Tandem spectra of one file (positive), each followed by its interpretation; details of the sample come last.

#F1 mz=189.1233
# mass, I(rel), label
179.855, 27, 
170.885, 28, 
86.096, 100, C5H12N+
72.081, 39, C4H10N+
44.050, 41, C2H6N+
Annotation: Ion C8H17N2O3+, likely [M+H]+ of C8H16N2O3; structure open. Class: Carboxylic acids and derivatives. Estimated probability 0.92. Elutes at 1135 s. CE 50.
Structure candidates for C8H16N2O3 [M+H]+, most likely first: 16% Gly-Ile, CCC(C)C(NC(=O)CN)C(=O)O | 84% not listed

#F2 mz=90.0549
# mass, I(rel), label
44.049, 100, C2H6N+ loss of CH2O2
Annotation: Composition C3H8NO2+; not identified further. Estimated probability 1.00. Elutes at 1135 s. CE 50.
Structure candidates for C3H7NO2 [M+H]+, most likely first: 5% Alanine, CC(N)C(=O)O | 4% Sarcosine, CNCC(=O)O | 3% beta-Alanine, NCCC(=O)O | 88% not listed

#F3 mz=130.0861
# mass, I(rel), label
130.086, 24, precursor
84.081, 100, C5H10N+ loss of CH2O2
84.044, 47, C4H6NO+ loss of C2H6O
56.049, 7, C3H6N+ loss of C3H6O2
Annotation: Composition C6H12NO2+; not identified further. Class: Carboxylic acids and derivatives. Possibly formed in the source. Estimated probability 1.00. Elutes at 1135 s. CE 50.

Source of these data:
Source: Escherichia coli
Acquired on: Thermo Orbitrap Exploris 240
Sample: time: 4 h; dose: 4x MIC; strain: clinical isolate; material: culture supernatant
Title: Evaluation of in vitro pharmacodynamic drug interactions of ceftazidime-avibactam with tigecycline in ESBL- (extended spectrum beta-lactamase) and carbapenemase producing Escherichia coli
